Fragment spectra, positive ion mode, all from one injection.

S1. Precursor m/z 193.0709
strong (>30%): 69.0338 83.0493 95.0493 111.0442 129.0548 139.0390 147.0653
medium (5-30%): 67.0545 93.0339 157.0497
Neutral formula C7H12O6 ([M+H]+); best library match Quinic acid, SMILES O=C(O)C1(O)CC(O)C(O)C(O)C1. No standard was run, so an isomer is possible. (Organic oxygen compounds > Organooxygen compounds). Elutes at 1.5 min.
Assigned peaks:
- m/z 67.0545 C5H7+
- m/z 69.0338 C4H5O+
- m/z 83.0493 C5H7O+
- m/z 93.0339 C6H5O+
- m/z 95.0493 C6H7O+
- m/z 111.0442 C6H7O2+
- m/z 129.0548 C6H9O3+
- m/z 139.0390 C7H7O3+
- m/z 147.0653 C6H11O4+
- m/z 157.0497 C7H9O4+

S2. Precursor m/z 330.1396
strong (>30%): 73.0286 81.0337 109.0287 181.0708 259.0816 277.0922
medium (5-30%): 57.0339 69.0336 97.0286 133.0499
Likely formula C11H20O10 ([M+NH4]+, ion C11H24NO10+). Class: Organooxygen compounds. Estimated probability 0.99. Elutes at 1.3 min.
Assigned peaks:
- m/z 57.0339 C3H5O+
- m/z 69.0336 C4H5O+
- m/z 73.0286 C3H5O2+
- m/z 81.0337 C5H5O+
- m/z 97.0286 C5H5O2+
- m/z 109.0287 C6H5O2+
- m/z 133.0499 C5H9O4+
- m/z 181.0708 C6H13O6+
- m/z 259.0816 C11H15O7+
- m/z 277.0922 C11H17O8+
Candidates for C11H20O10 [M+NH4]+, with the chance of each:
- Vicianose, OC1COC(OCC2OC(O)C(O)C(O)C2O)C(O)C1O (30%)
- 2-O-(beta-Arabinopyranosyl)-myoinositol, OC1COC(OC2C(O)C(O)C(O)C(O)C2O)C(O)C1O (15%)
- none of these (55%)

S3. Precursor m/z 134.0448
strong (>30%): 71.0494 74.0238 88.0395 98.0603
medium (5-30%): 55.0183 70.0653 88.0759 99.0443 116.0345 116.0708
[M+H]+ of C4H7NO4: Aspartic acid, NC(CC(=O)O)C(=O)O. Class: Carboxylic acids and derivatives. Estimated probability 0.94. Elutes at 1.3 min.
Assigned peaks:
- m/z 55.0183 C3H3O+
- m/z 74.0238 C2H4NO2+
- m/z 88.0395 C3H6NO2+
- m/z 116.0345 C4H6NO3+
Candidates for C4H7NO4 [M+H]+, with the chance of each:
- Aspartic acid, NC(CC(=O)O)C(=O)O (94%)
- none of these (6%)

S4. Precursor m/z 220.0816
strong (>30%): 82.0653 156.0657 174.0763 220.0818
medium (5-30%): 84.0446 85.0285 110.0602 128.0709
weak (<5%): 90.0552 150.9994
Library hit: CC(NC(CCC(=O)O)C(=O)O)C(=O)O; C8H13NO6; [M+H]+. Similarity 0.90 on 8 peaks. Elutes at 1.6 min.
Assigned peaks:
- m/z 82.0653 C5H8N+
- m/z 84.0446 C4H6NO+
- m/z 85.0285 C4H5O2+
- m/z 90.0552 C3H8NO2+
- m/z 110.0602 C6H8NO+
- m/z 128.0709 C6H10NO2+
- m/z 156.0657 C7H10NO3+
- m/z 174.0763 C7H12NO4+
- m/z 220.0818 precursor

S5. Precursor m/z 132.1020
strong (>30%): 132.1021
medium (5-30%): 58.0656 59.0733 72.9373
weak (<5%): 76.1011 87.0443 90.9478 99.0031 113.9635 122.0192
Ion formula C6H14NO2+; adduct and structure open. Estimated probability 1.00. Elutes at 1.5 min.
Assigned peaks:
- m/z 58.0656 C3H8N+
- m/z 87.0443 C4H7O2+
- m/z 132.1021 precursor
Candidates, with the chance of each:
- Alanine betaine, CC(C(=O)[O-])[N+](C)(C)C as [M+H]+ (38%)
- Beta-alanine betaine, C[N+](C)(C)CCC(=O)[O-] as [M+H]+ (5%)
- (3-hydroxy-2-oxopropyl)-trimethylazanium, C[N+](C)(C)CC(=O)CO as [M]+ (5%)
- (1-hydroxy-2-oxopropyl)-trimethylazanium, CC(=O)C(O)[N+](C)(C)C as [M]+ (4%)
- none of these (48%)

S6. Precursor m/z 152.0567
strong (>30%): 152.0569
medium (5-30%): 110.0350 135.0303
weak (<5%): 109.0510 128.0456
Ion formula C5H6N5O+; adduct and structure open. Estimated probability 1.00. Elutes at 2.2 min.
Assigned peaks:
- m/z 109.0510 C4H5N4+
- m/z 110.0350 C4H4N3O+
- m/z 135.0303 C5H3N4O+
- m/z 152.0569 precursor

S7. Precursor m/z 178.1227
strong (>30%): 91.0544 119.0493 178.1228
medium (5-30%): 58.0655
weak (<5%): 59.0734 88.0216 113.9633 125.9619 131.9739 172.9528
Ion formula C11H16NO+; adduct and structure open. Estimated probability 1.00. Elutes at 1.9 min.
Assigned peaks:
- m/z 58.0655 C3H8N+
- m/z 91.0544 C7H7+
- m/z 119.0493 C8H7O+
- m/z 178.1228 precursor
Candidates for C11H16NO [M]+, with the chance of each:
- (3-formylphenyl)methyl-trimethylazanium, C[N+](C)(C)Cc1cccc(C=O)c1 (34%)
- (2-formylphenyl)methyl-trimethylazanium, C[N+](C)(C)Cc1ccccc1C=O (27%)
- trimethyl(phenacyl)azanium, C[N+](C)(C)CC(=O)c1ccccc1 (16%)
- (4-formylphenyl)methyl-trimethylazanium, C[N+](C)(C)Cc1ccc(C=O)cc1 (4%)
- none of these (19%)

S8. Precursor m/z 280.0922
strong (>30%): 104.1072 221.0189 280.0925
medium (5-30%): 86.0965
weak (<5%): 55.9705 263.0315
[M+Na]+ of C8H20NO6P: Glycero-3-phosphocholine, C[N+](C)(C)CCOP(=O)([O-])OCC(O)CO. Class: Glycerophospholipids. Estimated probability 0.98. Elutes at 1.3 min.
Assigned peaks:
- m/z 86.0965 C5H12N+
- m/z 104.1072 C5H14NO+ choline
- m/z 221.0189 C5H11NaO6P+ (*CCOP(=O)([O-])OCC(O)CO)
- m/z 280.0925 precursor
Candidates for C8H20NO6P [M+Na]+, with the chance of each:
- Glycero-3-phosphocholine, C[N+](C)(C)CCOP(=O)([O-])OCC(O)CO (98%)
- none of these (2%)

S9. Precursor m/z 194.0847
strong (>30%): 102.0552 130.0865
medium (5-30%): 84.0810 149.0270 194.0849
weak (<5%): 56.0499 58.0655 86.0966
Ion formula C7H16NO3S+; adduct and structure open. Estimated probability 1.00. Elutes at 1.5 min.
Assigned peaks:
- m/z 56.0499 C3H6N+
- m/z 58.0655 C3H8N+
- m/z 84.0810 C5H10N+
- m/z 102.0552 C4H8NO2+
- m/z 130.0865 C6H12NO2+
- m/z 149.0270 C5H9O3S+
- m/z 194.0849 precursor

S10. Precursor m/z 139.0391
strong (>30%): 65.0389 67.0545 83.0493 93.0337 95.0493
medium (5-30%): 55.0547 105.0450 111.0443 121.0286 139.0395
Ion formula C7H7O3+; adduct and structure open. May be an in-source fragment. Estimated probability 1.00. Elutes at 1.5 min.
Assigned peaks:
- m/z 55.0547 C4H7+
- m/z 65.0389 C5H5+
- m/z 67.0545 C5H7+
- m/z 83.0493 C5H7O+
- m/z 93.0337 C6H5O+
- m/z 95.0493 C6H7O+
- m/z 111.0443 C6H7O2+
- m/z 121.0286 C7H5O2+
- m/z 139.0395 precursor

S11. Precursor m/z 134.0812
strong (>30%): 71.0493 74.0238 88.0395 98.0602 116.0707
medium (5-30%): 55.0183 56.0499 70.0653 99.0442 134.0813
Likely formula C5H11NO3 ([M+H]+, ion C5H12NO3+). Class: Carboxylic acids and derivatives. Estimated probability 0.95. Elutes at 1.3 min.
Assigned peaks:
- m/z 55.0183 C3H3O+
- m/z 56.0499 C3H6N+
- m/z 70.0653 C4H8N+
- m/z 71.0493 C4H7O+
- m/z 74.0238 C2H4NO2+
- m/z 88.0395 C3H6NO2+
- m/z 98.0602 C5H8NO+
- m/z 99.0442 C5H7O2+
- m/z 116.0707 C5H10NO2+
- m/z 134.0813 precursor
Candidates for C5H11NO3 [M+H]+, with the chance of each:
- 5-amino-4-hydroxypentanoic acid, NCC(O)CCC(=O)O (9%)
- 4-amino-5-hydroxypentanoic acid, NC(CO)CCC(=O)O (5%)
- none of these (86%)

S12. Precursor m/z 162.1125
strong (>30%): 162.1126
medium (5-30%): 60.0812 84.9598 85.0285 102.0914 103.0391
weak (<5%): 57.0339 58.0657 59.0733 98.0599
Ion formula C7H16NO3+; adduct and structure open. Class: Organonitrogen compounds. Estimated probability 1.00. Elutes at 1.3 min.
Assigned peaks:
- m/z 57.0339 C3H5O+
- m/z 60.0812 C3H10N+
- m/z 85.0285 C4H5O2+
- m/z 102.0914 C5H12NO+
- m/z 103.0391 C4H7O3+
- m/z 162.1126 precursor

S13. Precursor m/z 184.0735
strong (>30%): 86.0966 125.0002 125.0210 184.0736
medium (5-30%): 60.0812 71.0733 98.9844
[M]+ of C5H15NO4P: Phosphocholine, C[N+](C)(C)CCOP(=O)([O-])O. Estimated probability 0.94. Elutes at 1.3 min.
Assigned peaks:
- m/z 60.0812 C3H10N+ protonated trimethylamine
- m/z 86.0966 C5H12N+
- m/z 98.9844 H4O4P+
- m/z 125.0002 C2H6O4P+
- m/z 184.0736 precursor
Candidates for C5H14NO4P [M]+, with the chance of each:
- Phosphocholine, C[N+](C)(C)CCOP(=O)([O-])O (94%)
- none of these (6%)

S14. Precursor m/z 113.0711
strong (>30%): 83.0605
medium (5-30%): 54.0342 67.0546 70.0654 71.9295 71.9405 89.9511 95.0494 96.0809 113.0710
Likely formula C5H8N2O ([M+H]+, ion C5H9N2O+). Estimated probability 0.94. Elutes at 0.6 min.
Assigned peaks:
- m/z 54.0342 C3H4N+
- m/z 70.0654 C4H8N+
- m/z 83.0605 C4H7N2+
- m/z 113.0710 precursor

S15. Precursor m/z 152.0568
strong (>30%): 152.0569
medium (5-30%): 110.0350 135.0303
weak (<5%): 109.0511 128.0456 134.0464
[M+H]+ of guanine (C5H5N5O); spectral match. Nc1nc(=O)c2[nH]cnc2[nH]1. Class: Organoheterocyclic compounds > Imidazopyrimidines. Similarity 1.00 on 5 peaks. Elutes at 1.5 min.
Assigned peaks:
- m/z 109.0511 C4H5N4+
- m/z 110.0350 C4H4N3O+
- m/z 134.0464 C5H4N5+
- m/z 135.0303 C5H3N4O+
- m/z 152.0569 precursor

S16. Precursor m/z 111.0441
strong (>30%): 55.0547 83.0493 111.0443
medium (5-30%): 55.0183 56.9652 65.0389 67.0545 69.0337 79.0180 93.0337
Ion formula C6H7O2+; adduct and structure open. Estimated probability 1.00. Possibly an in-source product of S10. Elutes at 1.5 min.
Assigned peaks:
- m/z 55.0183 C3H3O+
- m/z 55.0547 C4H7+
- m/z 65.0389 C5H5+
- m/z 67.0545 C5H7+
- m/z 69.0337 C4H5O+
- m/z 79.0180 C5H3O+
- m/z 83.0493 C5H7O+
- m/z 93.0337 C6H5O+
- m/z 111.0443 precursor

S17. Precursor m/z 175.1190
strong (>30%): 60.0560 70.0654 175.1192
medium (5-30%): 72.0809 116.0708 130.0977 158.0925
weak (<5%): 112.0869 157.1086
Neutral formula C6H14N4O2 ([M+H]+); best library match Arginine, SMILES N=C(N)NCCCC(N)C(=O)O. Class: Carboxylic acids and derivatives. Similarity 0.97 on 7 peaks. Elutes at 1.2 min.
Assigned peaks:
- m/z 70.0654 C4H8N+
- m/z 72.0809 C4H10N+
- m/z 112.0869 C5H10N3+
- m/z 116.0708 C5H10NO2+ (*CCCC(N)C(=O)O)
- m/z 130.0977 C5H12N3O+
- m/z 158.0925 C6H12N3O2+
- m/z 175.1192 precursor

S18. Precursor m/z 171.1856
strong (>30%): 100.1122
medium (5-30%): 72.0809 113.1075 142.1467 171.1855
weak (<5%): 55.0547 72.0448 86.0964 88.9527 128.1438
Ion formula C10H23N2+; adduct and structure open. Estimated probability 1.00. Elutes at 0.5 min.
Assigned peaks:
- m/z 72.0809 C4H10N+
- m/z 100.1122 C6H14N+
- m/z 113.1075 C6H13N2+
- m/z 171.1855 precursor

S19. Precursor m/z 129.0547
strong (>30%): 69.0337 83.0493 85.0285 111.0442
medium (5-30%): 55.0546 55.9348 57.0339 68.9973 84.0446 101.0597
Ion formula C6H9O3+; adduct and structure open. May be an in-source fragment. Estimated probability 1.00. Elutes at 1.5 min.
Assigned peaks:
- m/z 55.0546 C4H7+
- m/z 57.0339 C3H5O+
- m/z 68.9973 C3HO2+
- m/z 69.0337 C4H5O+
- m/z 83.0493 C5H7O+
- m/z 85.0285 C4H5O2+
- m/z 101.0597 C5H9O2+
- m/z 111.0442 C6H7O2+

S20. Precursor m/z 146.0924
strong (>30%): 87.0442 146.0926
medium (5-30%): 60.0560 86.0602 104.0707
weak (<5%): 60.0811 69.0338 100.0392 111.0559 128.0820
4-guanidinobutanoic acid, C5H11N3O2, [M+H]+, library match (level 2). SMILES NC(N)=NCCCC(=O)O. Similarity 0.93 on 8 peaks. Elutes at 1.5 min.
Assigned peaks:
- m/z 60.0811 C3H10N+
- m/z 69.0338 C4H5O+
- m/z 86.0602 C4H8NO+
- m/z 87.0442 C4H7O2+ (*CCCC(=O)O)
- m/z 104.0707 C4H10NO2+
- m/z 111.0559 C5H7N2O+
- m/z 128.0820 C5H10N3O+
- m/z 146.0926 precursor

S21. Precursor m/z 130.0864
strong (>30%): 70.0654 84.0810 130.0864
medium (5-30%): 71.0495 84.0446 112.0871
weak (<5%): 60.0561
Ion formula C6H12NO2+; adduct and structure open. May be an in-source fragment. Estimated probability 0.99. Elutes at 1.5 min.
Assigned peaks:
- m/z 70.0654 C4H8N+
- m/z 71.0495 C4H7O+
- m/z 84.0446 C4H6NO+
- m/z 84.0810 C5H10N+
- m/z 130.0864 precursor

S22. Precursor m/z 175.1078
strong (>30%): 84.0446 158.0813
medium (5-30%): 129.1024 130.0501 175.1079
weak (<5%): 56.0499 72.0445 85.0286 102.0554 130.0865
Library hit: Theanine; C7H14N2O3; [M+H]+; CCNC(=O)CCC(N)C(=O)O. Alternative with the same formula: N-Alpha-Acetyl-Ornithine (CC(=O)NC(CCCN)C(=O)O). Class: Organic acids and derivatives > Carboxylic acids and derivatives. Elutes at 2.2 min.
Assigned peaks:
- m/z 56.0499 C3H6N+
- m/z 72.0445 C3H6NO+
- m/z 84.0446 C4H6NO+
- m/z 85.0286 C4H5O2+
- m/z 102.0554 C4H8NO2+
- m/z 129.1024 C6H13N2O+
- m/z 130.0501 C5H8NO3+
- m/z 130.0865 C6H12NO2+
- m/z 158.0813 C7H12NO3+
- m/z 175.1079 precursor

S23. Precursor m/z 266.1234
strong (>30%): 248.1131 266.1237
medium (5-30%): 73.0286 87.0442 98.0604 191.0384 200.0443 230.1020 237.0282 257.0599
Likely formula C10H19NO7 ([M+H]+, ion C10H20NO7+). Estimated probability 0.97. Elutes at 1.4 min.
Assigned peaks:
- m/z 73.0286 C3H5O2+
- m/z 87.0442 C4H7O2+
- m/z 98.0604 C5H8NO+
- m/z 230.1020 C10H16NO5+
- m/z 248.1131 C10H18NO6+
- m/z 266.1237 precursor
Candidates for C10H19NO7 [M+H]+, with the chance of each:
- O=C(O)CCCNCC1(O)OCC(O)C(O)C1O (33%)
- 1-[(3-carboxypropyl)amino]-1-deoxy-fructofuranose, O=C(O)CCCNCC1(O)OC(CO)C(O)C1O (14%)
- OC1CNC(COC2OCC(O)C(O)C2O)C1O (4%)
- none of these (49%)

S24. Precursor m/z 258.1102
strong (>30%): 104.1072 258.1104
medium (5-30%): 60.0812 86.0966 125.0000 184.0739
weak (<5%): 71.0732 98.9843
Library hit: Glycero-3-phosphocholine; C8H20NO6P; [M+H]+; C[N+](C)(C)CCOP(=O)([O-])OCC(O)CO. Belongs to Lipids and lipid-like molecules > Glycerophospholipids. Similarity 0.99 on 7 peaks. Elutes at 1.3 min.
Assigned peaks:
- m/z 60.0812 C3H10N+
- m/z 86.0966 C5H12N+
- m/z 98.9843 H4O4P+
- m/z 104.1072 C5H14NO+
- m/z 125.0000 C2H6O4P+
- m/z 184.0739 C5H15NO4P+
- m/z 258.1104 precursor

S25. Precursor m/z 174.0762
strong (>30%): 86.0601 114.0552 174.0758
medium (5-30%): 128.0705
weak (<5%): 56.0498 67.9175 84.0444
Likely formula C7H11NO4 ([M+H]+, ion C7H12NO4+). Estimated probability 0.95. Elutes at 1.4 min.
Assigned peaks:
- m/z 86.0601 C4H8NO+
- m/z 114.0552 C5H8NO2+
- m/z 128.0705 C6H10NO2+
- m/z 174.0758 precursor
Candidates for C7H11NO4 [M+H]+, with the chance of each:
- O=C(O)CCN1CCC1C(=O)O (in silico) (17%)
- 5-carboxymethylproline, O=C(O)CC1CCC(C(=O)O)N1 (4%)
- none of these (79%)

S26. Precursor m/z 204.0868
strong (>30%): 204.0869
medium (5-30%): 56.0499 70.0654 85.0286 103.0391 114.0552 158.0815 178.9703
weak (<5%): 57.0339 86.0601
Ion formula C8H14NO5+; adduct and structure open. Class: Carboxylic acids and derivatives. Estimated probability 1.00. Elutes at 1.4 min.
Assigned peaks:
- m/z 56.0499 C3H6N+
- m/z 57.0339 C3H5O+
- m/z 70.0654 C4H8N+
- m/z 85.0286 C4H5O2+
- m/z 86.0601 C4H8NO+
- m/z 103.0391 C4H7O3+
- m/z 114.0552 C5H8NO2+
- m/z 158.0815 C7H12NO3+
- m/z 204.0869 precursor

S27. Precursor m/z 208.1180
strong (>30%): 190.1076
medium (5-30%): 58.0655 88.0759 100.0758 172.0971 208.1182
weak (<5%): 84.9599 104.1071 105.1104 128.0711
Likely formula C8H17NO5 ([M+H]+, ion C8H18NO5+). Estimated probability 0.99. Elutes at 1.3 min.
Assigned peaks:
- m/z 58.0655 C3H8N+
- m/z 88.0759 C4H10NO+
- m/z 100.0758 C5H10NO+
- m/z 172.0971 C8H14NO3+
- m/z 190.1076 C8H16NO4+
- m/z 208.1182 precursor

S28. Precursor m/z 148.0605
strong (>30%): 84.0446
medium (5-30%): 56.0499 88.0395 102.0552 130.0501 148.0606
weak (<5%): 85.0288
[M+H]+ of glutamic acid (C5H9NO4); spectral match. O=C(O)CCC(N)C(=O)O. Class: Organic acids and derivatives / Carboxylic acids and derivatives. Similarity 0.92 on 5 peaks. Elutes at 1.3 min.
Assigned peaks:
- m/z 56.0499 C3H6N+
- m/z 84.0446 C4H6NO+
- m/z 85.0288 C4H5O2+
- m/z 102.0552 C4H8NO2+
- m/z 130.0501 C5H8NO3+
- m/z 148.0606 precursor

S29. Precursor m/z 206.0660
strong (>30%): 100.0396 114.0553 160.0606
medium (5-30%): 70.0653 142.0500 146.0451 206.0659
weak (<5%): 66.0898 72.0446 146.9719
Likely formula C7H11NO6 ([M+H]+, ion C7H12NO6+). Class: Carboxylic acids and derivatives. Estimated probability 1.00. Elutes at 1.5 min.
Assigned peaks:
- m/z 70.0653 C4H8N+
- m/z 72.0446 C3H6NO+
- m/z 100.0396 C4H6NO2+
- m/z 114.0553 C5H8NO2+
- m/z 142.0500 C6H8NO3+
- m/z 146.0451 C5H8NO4+
- m/z 160.0606 C6H10NO4+
- m/z 206.0659 precursor

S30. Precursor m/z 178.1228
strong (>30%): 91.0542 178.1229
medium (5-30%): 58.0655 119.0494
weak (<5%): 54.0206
Likely formula C11H15NO ([M+H]+, ion C11H16NO+). Estimated probability 0.94. Elutes at 1.6 min.
Assigned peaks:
- m/z 58.0655 C3H8N+
- m/z 91.0542 C7H7+
- m/z 119.0494 C8H7O+
- m/z 178.1229 precursor

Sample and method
Mass spectrometer: Thermo Q-Exactive Focus
Run type: pooled QC
Dataset: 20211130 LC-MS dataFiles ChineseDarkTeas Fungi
